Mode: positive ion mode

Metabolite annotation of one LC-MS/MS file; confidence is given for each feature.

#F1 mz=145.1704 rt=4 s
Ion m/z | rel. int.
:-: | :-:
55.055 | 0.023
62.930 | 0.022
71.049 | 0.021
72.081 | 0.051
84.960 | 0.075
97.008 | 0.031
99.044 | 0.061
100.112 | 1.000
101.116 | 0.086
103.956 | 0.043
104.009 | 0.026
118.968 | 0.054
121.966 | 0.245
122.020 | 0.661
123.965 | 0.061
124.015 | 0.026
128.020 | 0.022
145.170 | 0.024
Ion C8H21N2+, likely [M+H]+ of C8H20N2; structure open. Class: Organonitrogen compounds. Confidence 0.92.
Annotated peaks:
  m/z 145.170 C8H21N2+ precursor
  m/z 100.112 C6H14N+ loss of C2H7N
  m/z 72.081 C4H10N+ loss of C4H11N

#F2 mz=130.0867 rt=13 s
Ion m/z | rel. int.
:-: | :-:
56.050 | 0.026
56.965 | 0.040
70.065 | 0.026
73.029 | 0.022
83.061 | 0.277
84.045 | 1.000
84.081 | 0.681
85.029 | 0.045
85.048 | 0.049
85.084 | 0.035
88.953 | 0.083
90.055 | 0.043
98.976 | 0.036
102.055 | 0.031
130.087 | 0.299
Ion C6H12NO2+, likely [M+H]+ of C6H11NO2; structure open. Class: Carboxylic acids and derivatives. Confidence 0.96.
Structure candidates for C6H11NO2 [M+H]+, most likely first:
  Pipecolic acid, O=C(O)C1CCCCN1, p=35%
  2-(prop-1-en-2-ylamino)propanoic acid, C=C(C)NC(C)C(=O)O, p=7%
  something else, p=58%
Annotated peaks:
  m/z 130.087 C6H12NO2+ precursor
  m/z 90.055 C3H8NO2+ loss of C3H4
  m/z 85.029 C4H5O2+ loss of C2H7N
  m/z 84.081 C5H10N+ loss of CH2O2
  m/z 84.045 C4H6NO+ loss of C2H6O

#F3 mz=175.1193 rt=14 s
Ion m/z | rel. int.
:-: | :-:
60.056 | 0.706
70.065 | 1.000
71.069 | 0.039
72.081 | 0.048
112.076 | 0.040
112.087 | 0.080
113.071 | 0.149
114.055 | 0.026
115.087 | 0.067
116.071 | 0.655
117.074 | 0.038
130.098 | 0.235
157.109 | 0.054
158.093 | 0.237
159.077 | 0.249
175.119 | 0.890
[M+H]+, C6H14N4O2, N=C(N)NCCCC(N)C(=O)O, Arginine [level 2]. Compound class: Organic acids and derivatives > Carboxylic acids and derivatives.
Annotated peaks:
  m/z 175.119 C6H15N4O2+ precursor
  m/z 158.093 C6H12N3O2+ loss of NH3
  m/z 157.109 C6H13N4O+ loss of H2O
  m/z 130.098 C5H12N3O+ loss of CH3NO
  m/z 116.071 C5H10NO2+ (piece *CCCC(N)C(=O)O)
  m/z 115.087 C5H11N2O+ loss of CH4N2O
  m/z 113.071 C5H9N2O+ loss of CH6N2O
  m/z 112.087 C5H10N3+ loss of CH5NO2
  m/z 72.081 C4H10N+
  m/z 70.065 C4H8N+

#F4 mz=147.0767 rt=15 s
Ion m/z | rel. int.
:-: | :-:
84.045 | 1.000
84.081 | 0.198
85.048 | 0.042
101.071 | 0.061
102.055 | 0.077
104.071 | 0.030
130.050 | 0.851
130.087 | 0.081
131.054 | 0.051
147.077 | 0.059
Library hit: Glutamine; C5H10N2O3; [M+H]+; N=C(O)CCC(N)C(=O)O. Belongs to Carboxylic acids and derivatives.
Annotated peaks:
  m/z 147.077 C5H11N2O3+ precursor
  m/z 130.050 C5H8NO3+ loss of NH3
  m/z 102.055 C4H8NO2+ loss of CH3NO
  m/z 101.071 C4H9N2O+ loss of CH2O2
  m/z 84.045 C4H6NO+ loss of CH5NO2

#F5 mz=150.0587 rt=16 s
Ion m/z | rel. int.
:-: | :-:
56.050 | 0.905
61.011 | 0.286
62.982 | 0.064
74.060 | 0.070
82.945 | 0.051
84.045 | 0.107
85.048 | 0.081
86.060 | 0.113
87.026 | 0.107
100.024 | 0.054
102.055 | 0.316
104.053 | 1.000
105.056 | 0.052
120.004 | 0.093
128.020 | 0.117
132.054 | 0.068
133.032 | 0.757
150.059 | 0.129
Putatively Methionine (C5H11NO2S, [M+H]+): CSCCC(N)C(=O)O. (Carboxylic acids and derivatives).
Annotated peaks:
  m/z 150.059 C5H12NO2S+ precursor
  m/z 133.032 C5H9O2S+ loss of NH3
  m/z 104.053 C4H10NS+ loss of CH2O2
  m/z 102.055 C4H8NO2+ loss of CH4S
  m/z 87.026 C4H7S+ loss of CH5NO2
  m/z 84.045 C4H6NO+ loss of CH6OS
  m/z 74.060 C3H8NO+ loss of C2H4OS
  m/z 61.011 C2H5S+ loss of C3H7NO2
  m/z 56.050 C3H6N+ loss of C2H6O2S

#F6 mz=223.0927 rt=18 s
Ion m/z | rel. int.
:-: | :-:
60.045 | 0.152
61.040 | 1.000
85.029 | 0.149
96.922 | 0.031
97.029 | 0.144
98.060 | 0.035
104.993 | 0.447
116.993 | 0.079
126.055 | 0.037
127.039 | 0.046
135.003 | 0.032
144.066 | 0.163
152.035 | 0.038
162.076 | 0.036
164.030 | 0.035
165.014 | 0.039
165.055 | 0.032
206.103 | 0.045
Ion C7H15N2O6+, likely [M+H]+ of C7H14N2O6; structure open. Class: Organooxygen compounds. Confidence 1.00.
Structure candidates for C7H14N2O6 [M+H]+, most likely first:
  NC(=O)NC1OC(CO)C(O)C(O)C1O, p=49%
  something else, p=51%
Annotated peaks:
  m/z 144.066 C6H10NO3+ loss of CH5NO3
  m/z 127.039 C6H7O3+ loss of CH8N2O3
  m/z 116.993 C2HN2O4+
  m/z 97.029 C5H5O2+
  m/z 85.029 C4H5O2+
  m/z 60.045 C2H6NO+

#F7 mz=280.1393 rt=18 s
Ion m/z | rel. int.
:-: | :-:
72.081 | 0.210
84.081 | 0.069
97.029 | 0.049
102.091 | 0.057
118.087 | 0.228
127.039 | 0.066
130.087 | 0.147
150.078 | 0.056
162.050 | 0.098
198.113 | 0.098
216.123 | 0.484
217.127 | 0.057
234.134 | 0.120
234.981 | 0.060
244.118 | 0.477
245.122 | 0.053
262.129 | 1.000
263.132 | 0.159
Ion C11H22NO7+, likely [M+H]+ of C11H21NO7; structure open. Class: Carboxylic acids and derivatives. Confidence 0.99.
Structure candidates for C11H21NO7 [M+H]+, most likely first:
  N-(1-Deoxy-1-fructosyl)valine, CC(C)C(NCC1(O)OC(CO)C(O)C1O)C(=O)O, p=16%
  CC(C)C(NCC(=O)C(O)C(O)C(O)CO)C(=O)O, p=8%
  N-(1-deoxy-fructopyranos-1-yl)-valine betaine, CC(C)C(NCC1(O)OCC(O)C(O)C1O)C(=O)O, p=7%
  something else, p=69%
Annotated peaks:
  m/z 262.129 C11H20NO6+ loss of H2O
  m/z 244.118 C11H18NO5+ loss of 2 H2O
  m/z 234.134 C10H20NO5+ loss of CH2O2
  m/z 216.123 C10H18NO4+ loss of CH2O2 + H2O
  m/z 198.113 C10H16NO3+ loss of CH6O4
  m/z 130.087 C6H12NO2+
  m/z 127.039 C6H7O3+
  m/z 118.087 C5H12NO2+
  m/z 102.091 C5H12NO+
  m/z 97.029 C5H5O2+
  m/z 84.081 C5H10N+
  m/z 72.081 C4H10N+

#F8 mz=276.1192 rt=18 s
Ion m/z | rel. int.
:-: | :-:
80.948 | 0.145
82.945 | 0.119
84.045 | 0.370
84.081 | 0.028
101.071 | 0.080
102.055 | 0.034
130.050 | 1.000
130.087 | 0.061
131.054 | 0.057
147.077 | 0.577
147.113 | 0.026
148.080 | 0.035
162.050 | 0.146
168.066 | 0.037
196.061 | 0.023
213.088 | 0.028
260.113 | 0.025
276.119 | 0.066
Ion formula C10H18N3O6+; adduct and structure open. Class: Carboxylic acids and derivatives. Confidence 1.00.
Annotated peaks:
  m/z 276.119 C10H18N3O6+ precursor
  m/z 162.050 C4H8N3O4+
  m/z 147.077 C5H11N2O3+
  m/z 130.087 C6H12NO2+
  m/z 130.050 C5H8NO3+
  m/z 101.071 C4H9N2O+
  m/z 84.045 C4H6NO+

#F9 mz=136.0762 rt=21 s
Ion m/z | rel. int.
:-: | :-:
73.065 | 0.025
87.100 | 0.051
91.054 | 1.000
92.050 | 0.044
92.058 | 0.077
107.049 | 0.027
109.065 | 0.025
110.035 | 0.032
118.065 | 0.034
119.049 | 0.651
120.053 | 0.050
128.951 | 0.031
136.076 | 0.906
Ion formula C8H10NO+; adduct and structure open. Possibly formed in the source. Confidence 1.00.
Annotated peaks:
  m/z 136.076 C8H10NO+ precursor
  m/z 119.049 C8H7O+ loss of NH3
  m/z 92.050 C6H6N+ loss of C2H4O
  m/z 91.054 C7H7+ loss of CH3NO

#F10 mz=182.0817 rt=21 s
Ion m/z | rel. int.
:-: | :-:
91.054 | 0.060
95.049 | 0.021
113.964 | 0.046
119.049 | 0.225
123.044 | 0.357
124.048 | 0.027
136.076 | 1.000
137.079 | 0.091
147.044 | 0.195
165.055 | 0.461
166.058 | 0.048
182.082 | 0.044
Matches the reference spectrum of Tyrosine. Formula C9H11NO3, ion [M+H]+, structure NC(Cc1ccc(O)cc1)C(=O)O. (Carboxylic acids and derivatives).
Annotated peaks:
  m/z 182.082 C9H12NO3+ precursor
  m/z 165.055 C9H9O3+ loss of NH3
  m/z 147.044 C9H7O2+ loss of H2O + NH3
  m/z 136.076 C8H10NO+ loss of CH2O2
  m/z 123.044 C7H7O2+ loss of C2H5NO
  m/z 119.049 C8H7O+ loss of CH5NO2
  m/z 95.049 C6H7O+ loss of C3H5NO2
  m/z 91.054 C7H7+ loss of C2H5NO3

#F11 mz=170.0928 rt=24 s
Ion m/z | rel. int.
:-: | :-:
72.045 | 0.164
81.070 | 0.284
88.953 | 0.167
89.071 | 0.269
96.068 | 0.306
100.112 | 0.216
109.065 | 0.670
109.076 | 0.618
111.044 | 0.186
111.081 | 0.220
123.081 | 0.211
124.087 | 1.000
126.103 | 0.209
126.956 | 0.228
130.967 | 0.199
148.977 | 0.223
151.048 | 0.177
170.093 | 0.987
Ion C7H12N3O2+, likely [M+H]+ of C7H11N3O2; structure open. Class: Carboxylic acids and derivatives. Confidence 0.93.
Annotated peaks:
  m/z 170.093 C7H12N3O2+ precursor
  m/z 126.103 C6H12N3+ loss of CO2
  m/z 124.087 C6H10N3+ loss of CH2O2
  m/z 111.044 C6H7O2+ loss of CH5N3
  m/z 109.076 C6H9N2+ loss of CH3NO2
  m/z 89.071 C3H9N2O+ loss of C4H3NO
  m/z 81.070 C6H9+ loss of CH3N3O2
  m/z 72.045 C3H6NO+ loss of C4H6N2O

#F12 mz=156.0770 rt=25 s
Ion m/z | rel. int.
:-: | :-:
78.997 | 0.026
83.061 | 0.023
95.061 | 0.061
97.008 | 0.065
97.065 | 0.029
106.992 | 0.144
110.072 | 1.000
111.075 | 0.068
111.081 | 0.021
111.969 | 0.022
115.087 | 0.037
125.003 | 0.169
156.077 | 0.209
histidine, NC(Cc1c[nH]cn1)C(=O)O; C6H9N3O2, [M+H]+. No standard was run. Class: Carboxylic acids and derivatives. Confidence 0.94.
Structure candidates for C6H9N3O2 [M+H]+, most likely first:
  histidine, NC(Cc1c[nH]cn1)C(=O)O, p=94%
  something else, p=6%
Annotated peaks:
  m/z 156.077 C6H10N3O2+ precursor
  m/z 110.072 C5H8N3+ histidine immonium
  m/z 95.061 C5H7N2+ loss of CH3NO2

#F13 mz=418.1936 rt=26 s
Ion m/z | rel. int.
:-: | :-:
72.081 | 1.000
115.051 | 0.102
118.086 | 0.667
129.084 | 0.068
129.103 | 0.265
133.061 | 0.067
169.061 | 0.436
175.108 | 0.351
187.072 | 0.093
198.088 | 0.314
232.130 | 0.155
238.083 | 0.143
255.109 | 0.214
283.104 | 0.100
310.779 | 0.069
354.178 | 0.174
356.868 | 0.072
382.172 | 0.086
Ion C16H28N5O8+, likely [M+H]+ of C16H27N5O8; structure open. Class: Polypeptides. Confidence 0.97.
Structure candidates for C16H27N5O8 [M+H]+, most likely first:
  CC(C)C(NC(=O)CNC(=O)CNC(=O)CNC(=O)C(N)CCC(=O)O)C(=O)O (in silico), p=21%
  something else, p=79%
Annotated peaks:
  m/z 382.172 C16H24N5O6+ loss of 2 H2O
  m/z 354.178 C15H24N5O5+ loss of CH2O2 + H2O
  m/z 283.104 C11H15N4O5+
  m/z 255.109 C10H15N4O4+
  m/z 238.083 C10H12N3O4+
  m/z 232.130 C9H18N3O4+
  m/z 198.088 C8H12N3O3+
  m/z 187.072 C7H11N2O4+
  m/z 175.108 C7H15N2O3+
  m/z 169.061 C7H9N2O3+
  m/z 133.061 C4H9N2O3+
  m/z 129.103 C6H13N2O+
  m/z 118.086 C5H12NO2+
  m/z 115.051 C4H7N2O2+
  m/z 72.081 C4H10N+

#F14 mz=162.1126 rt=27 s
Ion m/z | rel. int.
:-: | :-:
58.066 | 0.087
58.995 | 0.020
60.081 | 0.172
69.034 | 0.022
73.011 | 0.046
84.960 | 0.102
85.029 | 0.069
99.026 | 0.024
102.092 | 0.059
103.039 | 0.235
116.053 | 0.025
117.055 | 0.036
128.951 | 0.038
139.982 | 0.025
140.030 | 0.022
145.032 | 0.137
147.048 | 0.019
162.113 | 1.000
Ion formula C7H16NO3+; adduct and structure open. Class: Organonitrogen compounds. Confidence 1.00.
Annotated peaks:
  m/z 162.113 C7H16NO3+ precursor
  m/z 117.055 C5H9O3+ loss of C2H7N
  m/z 103.039 C4H7O3+ loss of C3H9N
  m/z 102.092 C5H12NO+ loss of C2H4O2
  m/z 85.029 C4H5O2+ loss of C3H11NO
  m/z 69.034 C4H5O+ loss of C3H11NO2
  m/z 60.081 C3H10N+
  m/z 58.066 C3H8N+

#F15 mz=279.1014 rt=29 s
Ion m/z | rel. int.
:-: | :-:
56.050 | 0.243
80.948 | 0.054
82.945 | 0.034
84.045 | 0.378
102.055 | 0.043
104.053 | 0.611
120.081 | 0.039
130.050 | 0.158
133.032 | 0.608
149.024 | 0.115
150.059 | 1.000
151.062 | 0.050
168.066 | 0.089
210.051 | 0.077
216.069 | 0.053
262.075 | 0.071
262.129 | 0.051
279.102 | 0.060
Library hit: gamma-Glutamylmethionine; C10H18N2O5S; [M+H]+; CSCCC(NC(=O)CCC(N)C(=O)O)C(=O)O. Compound class: Organic acids and derivatives / Carboxylic acids and derivatives.
Annotated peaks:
  m/z 279.102 C10H19N2O5S+ precursor
  m/z 262.075 C10H16NO5S+ loss of NH3
  m/z 216.069 C9H14NO3S+ loss of CH5NO2
  m/z 168.066 C8H10NO3+
  m/z 150.059 C5H12NO2S+ (piece *NC(CCSC)C(=O)O)
  m/z 133.032 C5H9O2S+ (piece *C(CCSC)C(=O)O)
  m/z 130.050 C5H8NO3+ (piece *C(=O)CCC(N)C(=O)O)
  m/z 104.053 C4H10NS+
  m/z 102.055 C4H8NO2+ (piece *CCC(N)C(=O)O)
  m/z 84.045 C4H6NO+
  m/z 56.050 C3H6N+

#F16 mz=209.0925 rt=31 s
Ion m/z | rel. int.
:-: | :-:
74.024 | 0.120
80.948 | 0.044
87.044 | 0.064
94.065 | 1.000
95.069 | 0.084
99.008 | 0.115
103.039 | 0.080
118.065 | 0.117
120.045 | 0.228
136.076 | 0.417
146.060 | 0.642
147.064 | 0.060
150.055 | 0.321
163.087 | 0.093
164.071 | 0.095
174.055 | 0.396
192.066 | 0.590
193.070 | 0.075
Neutral formula C10H12N2O3 ([M+H]+); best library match Kynurenine, SMILES Nc1ccccc1C(=O)CC(N)C(=O)O. (Organic oxygen compounds / Organooxygen compounds).
Annotated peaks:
  m/z 192.066 C10H10NO3+ loss of NH3
  m/z 174.055 C10H8NO2+ loss of H2O + NH3
  m/z 164.071 C9H10NO2+ loss of CH3NO
  m/z 163.087 C9H11N2O+ loss of CH2O2
  m/z 150.055 C8H8NO2+ loss of C2H5NO
  m/z 146.060 C9H8NO+ loss of CH5NO2
  m/z 136.076 C8H10NO+ (piece *CC(=O)c1ccccc1N)
  m/z 120.045 C7H6NO+ (piece *C(=O)c1ccccc1N)
  m/z 118.065 C8H8N+ loss of C2H5NO3
  m/z 99.008 C4H3O3+
  m/z 94.065 C6H8N+ (piece *c1ccccc1N)
  m/z 74.024 C2H4NO2+

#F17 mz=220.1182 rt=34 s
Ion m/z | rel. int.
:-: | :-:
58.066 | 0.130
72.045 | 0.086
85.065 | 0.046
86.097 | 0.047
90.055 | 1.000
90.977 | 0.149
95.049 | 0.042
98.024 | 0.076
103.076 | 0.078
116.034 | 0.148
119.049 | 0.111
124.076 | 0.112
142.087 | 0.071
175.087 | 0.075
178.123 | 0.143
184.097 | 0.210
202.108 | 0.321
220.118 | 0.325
Level 3: C9H17NO5 | [M+H]+ | pantothenic acid or isomer | CC(C)(CO)C(O)C(=O)NCCC(=O)O. (Organooxygen compounds).
Annotated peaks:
  m/z 220.118 C9H18NO5+ precursor
  m/z 202.108 C9H16NO4+ loss of H2O
  m/z 184.097 C9H14NO3+ loss of 2 H2O
  m/z 142.087 C7H12NO2+ loss of C2H6O3
  m/z 124.076 C7H10NO+ loss of C2H8O4
  m/z 116.034 C4H6NO3+
  m/z 103.076 C5H11O2+
  m/z 98.024 C4H4NO2+
  m/z 95.049 C6H7O+
  m/z 90.055 C3H8NO2+
  m/z 86.097 C5H12N+
  m/z 85.065 C5H9O+
  m/z 72.045 C3H6NO+

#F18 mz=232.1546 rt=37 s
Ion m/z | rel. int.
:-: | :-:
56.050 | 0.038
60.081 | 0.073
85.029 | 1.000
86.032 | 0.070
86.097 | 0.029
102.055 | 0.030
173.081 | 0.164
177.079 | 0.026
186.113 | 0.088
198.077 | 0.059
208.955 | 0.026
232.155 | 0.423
CAR 4:0, C11H21NO4, [M+H]+; acylcarnitine by its class-specific fragments.
Annotated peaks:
  m/z 232.155 C11H22NO4+ precursor
  m/z 186.113 C9H16NO3+ loss of C2H6O
  m/z 173.081 C8H13O4+ loss of C3H9N
  m/z 85.029 C4H5O2+
  m/z 60.081 C3H10N+

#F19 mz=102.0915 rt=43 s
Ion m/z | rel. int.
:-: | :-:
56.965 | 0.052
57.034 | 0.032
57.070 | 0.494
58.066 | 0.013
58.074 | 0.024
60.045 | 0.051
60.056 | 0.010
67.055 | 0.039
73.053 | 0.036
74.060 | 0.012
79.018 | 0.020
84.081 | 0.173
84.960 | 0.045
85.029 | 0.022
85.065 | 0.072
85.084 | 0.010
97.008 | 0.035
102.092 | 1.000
Ion formula C5H12NO+; adduct and structure open. Possibly formed in the source. Confidence 1.00.
Annotated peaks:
  m/z 102.092 C5H12NO+ precursor
  m/z 85.065 C5H9O+ loss of NH3
  m/z 84.081 C5H10N+ loss of H2O
  m/z 67.055 C5H7+ loss of H2O + NH3
  m/z 60.045 C2H6NO+ loss of C3H6
  m/z 57.070 C4H9+ loss of CH3NO
  m/z 57.034 C3H5O+ loss of C2H7N

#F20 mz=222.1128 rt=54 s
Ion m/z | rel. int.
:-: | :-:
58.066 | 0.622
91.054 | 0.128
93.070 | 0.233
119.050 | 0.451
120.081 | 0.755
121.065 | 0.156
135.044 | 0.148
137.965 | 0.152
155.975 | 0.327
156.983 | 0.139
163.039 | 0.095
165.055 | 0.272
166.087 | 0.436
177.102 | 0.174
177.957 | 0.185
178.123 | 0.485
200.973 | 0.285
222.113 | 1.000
Ion formula C12H16NO3+; adduct and structure open. Confidence 1.00.
Annotated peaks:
  m/z 222.113 C12H16NO3+ precursor
  m/z 178.123 C11H16NO+ loss of CO2
  m/z 166.087 C9H12NO2+ loss of C3H4O
  m/z 165.055 C9H9O3+ loss of C3H7N
  m/z 163.039 C9H7O3+ loss of C3H9N
  m/z 135.044 C8H7O2+ loss of C4H9NO
  m/z 121.065 C8H9O+
  m/z 120.081 C8H10N+
  m/z 119.050 C8H7O+
  m/z 93.070 C7H9+
  m/z 91.054 C7H7+
  m/z 58.066 C3H8N+

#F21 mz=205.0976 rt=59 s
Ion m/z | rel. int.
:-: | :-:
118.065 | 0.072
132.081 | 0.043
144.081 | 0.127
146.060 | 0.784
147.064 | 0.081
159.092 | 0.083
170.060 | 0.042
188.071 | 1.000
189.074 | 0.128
C11H12N2O2, seen as [M+H]+. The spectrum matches Tryptophan, NC(Cc1c[nH]c2ccccc12)C(=O)O (MSI level 2). Alternative with the same formula: O=C(O)CNCc1c[nH]c2ccccc12. Class: Indoles and derivatives.
Annotated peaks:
  m/z 188.071 C11H10NO2+ loss of NH3
  m/z 170.060 C11H8NO+ loss of H2O + NH3
  m/z 159.092 C10H11N2+ loss of CH2O2
  m/z 146.060 C9H8NO+ loss of C2H5NO
  m/z 144.081 C10H10N+ loss of CH3NO2
  m/z 132.081 C9H10N+ loss of C2H3NO2
  m/z 118.065 C8H8N+ loss of C3H5NO2

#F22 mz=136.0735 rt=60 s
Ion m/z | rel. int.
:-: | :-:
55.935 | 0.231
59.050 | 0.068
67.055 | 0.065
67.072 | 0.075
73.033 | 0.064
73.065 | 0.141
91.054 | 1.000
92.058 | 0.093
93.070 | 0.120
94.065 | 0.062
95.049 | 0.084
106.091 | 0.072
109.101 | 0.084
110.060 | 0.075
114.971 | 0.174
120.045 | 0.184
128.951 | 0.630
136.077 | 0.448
Ion formula C8H10NO+; adduct and structure open. Confidence 0.92.
Annotated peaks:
  m/z 136.077 C8H10NO+ precursor
  m/z 120.045 C7H6NO+ loss of CH4
  m/z 110.060 C6H8NO+ loss of C2H2
  m/z 95.049 C6H7O+ loss of C2H3N
  m/z 94.065 C6H8N+ loss of C2H2O
  m/z 93.070 C7H9+ loss of HNCO
  m/z 91.054 C7H7+ loss of CH3NO
  m/z 67.055 C5H7+ loss of C3H3NO
  m/z 59.050 C3H7O+ loss of C5H3N

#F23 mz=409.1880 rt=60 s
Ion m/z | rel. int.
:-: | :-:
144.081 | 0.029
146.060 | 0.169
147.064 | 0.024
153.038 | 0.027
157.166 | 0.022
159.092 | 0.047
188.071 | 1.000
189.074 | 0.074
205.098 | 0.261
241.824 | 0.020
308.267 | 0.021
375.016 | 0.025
Ion formula C22H25N4O4+; adduct and structure open. Class: Indoles and derivatives. Confidence 0.99.
Structure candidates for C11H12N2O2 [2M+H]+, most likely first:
  Tryptophan, NC(Cc1c[nH]c2ccccc12)C(=O)O, p=30%
  something else, p=70%
Annotated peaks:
  m/z 205.098 C11H13N2O2+
  m/z 188.071 C11H10NO2+
  m/z 159.092 C10H11N2+
  m/z 146.060 C9H8NO+

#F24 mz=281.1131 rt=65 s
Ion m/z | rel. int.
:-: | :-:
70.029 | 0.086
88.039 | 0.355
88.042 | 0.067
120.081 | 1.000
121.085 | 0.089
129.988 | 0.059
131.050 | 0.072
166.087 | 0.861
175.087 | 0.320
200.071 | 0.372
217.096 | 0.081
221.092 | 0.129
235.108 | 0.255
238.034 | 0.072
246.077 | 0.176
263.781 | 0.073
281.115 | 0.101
[M+H]+, C13H16N2O5, NC(CC(=O)O)C(=O)NC(Cc1ccccc1)C(=O)O, Asp-Phe [level 2]. (Organic acids and derivatives / Carboxylic acids and derivatives).
Annotated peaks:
  m/z 281.115 C13H17N2O5+ precursor
  m/z 246.077 C13H12NO4+ loss of H2O + NH3
  m/z 235.108 C12H15N2O3+ loss of CH2O2
  m/z 221.092 C11H13N2O3+ (piece *C(N)C(=O)NC(Cc1ccccc1)C(=O)O)
  m/z 200.071 C12H10NO2+ loss of CH7NO3
  m/z 175.087 C10H11N2O+
  m/z 166.087 C9H12NO2+ (piece *NC(Cc1ccccc1)C(=O)O)
  m/z 131.050 C9H7O+
  m/z 120.081 C8H10N+ phenylalanine immonium
  m/z 88.039 C3H6NO2+
  m/z 70.029 C3H4NO+

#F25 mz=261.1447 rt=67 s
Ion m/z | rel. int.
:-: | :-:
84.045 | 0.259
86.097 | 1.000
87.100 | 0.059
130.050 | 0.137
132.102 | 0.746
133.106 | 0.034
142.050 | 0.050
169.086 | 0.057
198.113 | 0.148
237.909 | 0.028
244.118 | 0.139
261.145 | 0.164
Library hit: gamma-Glutamylleucine; C11H20N2O5; [M+H]+; CC(C)CC(N=C(O)CCC(N)C(=O)O)C(=O)O. Stereochemistry is not determined. Belongs to Carboxylic acids and derivatives.
Annotated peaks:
  m/z 261.145 C11H21N2O5+ precursor
  m/z 244.118 C11H18NO5+ loss of NH3
  m/z 198.113 C10H16NO3+ loss of CH5NO2
  m/z 169.086 C9H13O3+ loss of C2H8N2O2
  m/z 142.050 C6H8NO3+
  m/z 132.102 C6H14NO2+
  m/z 130.050 C5H8NO3+
  m/z 86.097 C5H12N+
  m/z 84.045 C4H6NO+

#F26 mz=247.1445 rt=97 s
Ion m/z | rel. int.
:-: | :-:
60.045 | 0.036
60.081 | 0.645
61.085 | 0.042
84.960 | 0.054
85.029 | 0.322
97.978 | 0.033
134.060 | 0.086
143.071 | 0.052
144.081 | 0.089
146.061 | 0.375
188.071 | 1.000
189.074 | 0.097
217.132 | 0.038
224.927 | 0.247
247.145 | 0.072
Level 3: C14H18N2O2 | [M+H]+ | Hypaphorine or isomer | C(Cc1c[nH]c2ccccc12)(C(=O)[O-])[N+](C)(C)C. Class: Organic acids and derivatives > Carboxylic acids and derivatives.
Annotated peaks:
  m/z 247.145 C14H19N2O2+ precursor
  m/z 188.071 C11H10NO2+ loss of C3H9N
  m/z 146.061 C9H8NO+
  m/z 144.081 C10H10N+
  m/z 60.081 C3H10N+

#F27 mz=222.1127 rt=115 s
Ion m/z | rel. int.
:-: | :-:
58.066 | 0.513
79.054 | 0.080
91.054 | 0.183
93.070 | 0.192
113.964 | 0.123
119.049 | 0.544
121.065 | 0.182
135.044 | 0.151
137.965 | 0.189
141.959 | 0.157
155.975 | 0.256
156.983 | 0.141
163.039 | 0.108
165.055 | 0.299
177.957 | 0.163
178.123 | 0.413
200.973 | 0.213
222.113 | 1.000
Ion formula C12H16NO3+; adduct and structure open. Confidence 1.00.
Annotated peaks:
  m/z 222.113 C12H16NO3+ precursor
  m/z 178.123 C11H16NO+ loss of CO2
  m/z 165.055 C9H9O3+ loss of C3H7N
  m/z 163.039 C9H7O3+ loss of C3H9N
  m/z 135.044 C8H7O2+ loss of C4H9NO
  m/z 121.065 C8H9O+
  m/z 119.049 C8H7O+
  m/z 93.070 C7H9+
  m/z 91.054 C7H7+
  m/z 79.054 C6H7+
  m/z 58.066 C3H8N+

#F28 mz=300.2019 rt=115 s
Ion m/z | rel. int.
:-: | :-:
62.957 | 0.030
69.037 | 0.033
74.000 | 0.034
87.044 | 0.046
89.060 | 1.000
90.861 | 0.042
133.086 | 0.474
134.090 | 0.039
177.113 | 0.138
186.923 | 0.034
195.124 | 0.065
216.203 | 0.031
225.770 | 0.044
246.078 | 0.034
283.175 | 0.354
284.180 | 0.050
Hexaethylene glycol, OCCOCCOCCOCCOCCOCCO; C12H26O7, [M+NH4]+. No standard was run. Class: Organooxygen compounds. Confidence 0.93.
Structure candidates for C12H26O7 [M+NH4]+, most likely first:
  Hexaethylene glycol, OCCOCCOCCOCCOCCOCCO, p=93%
  something else, p=7%
Annotated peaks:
  m/z 283.175 C12H27O7+ loss of NH3
  m/z 195.124 C8H19O5+ (piece *OCCOCCOCCOCCO)
  m/z 133.086 C6H13O3+ (piece *CCOCCOCCO)
  m/z 89.060 C4H9O2+ (piece *CCOCCO)
  m/z 87.044 C4H7O2+

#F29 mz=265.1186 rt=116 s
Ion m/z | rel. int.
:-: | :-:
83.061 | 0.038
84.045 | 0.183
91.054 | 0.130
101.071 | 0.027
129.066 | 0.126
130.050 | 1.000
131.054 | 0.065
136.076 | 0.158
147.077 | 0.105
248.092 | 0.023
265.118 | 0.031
Phenylacetylglutamine, C13H16N2O4, [M+H]+, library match (level 2). SMILES NC(=O)CCC(NC(=O)Cc1ccccc1)C(=O)O. Compound class: Organic acids and derivatives / Carboxylic acids and derivatives.
Annotated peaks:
  m/z 265.118 C13H17N2O4+ precursor
  m/z 248.092 C13H14NO4+ loss of NH3
  m/z 147.077 C5H11N2O3+ (piece *NC(CCC(N)=O)C(=O)O)
  m/z 136.076 C8H10NO+ (piece *NC(=O)Cc1ccccc1)
  m/z 130.050 C5H8NO3+ (piece *C(CCC(N)=O)C(=O)O)
  m/z 129.066 C5H9N2O2+
  m/z 101.071 C4H9N2O+
  m/z 91.054 C7H7+ benzyl/tropylium
  m/z 84.045 C4H6NO+
  m/z 83.061 C4H7N2+
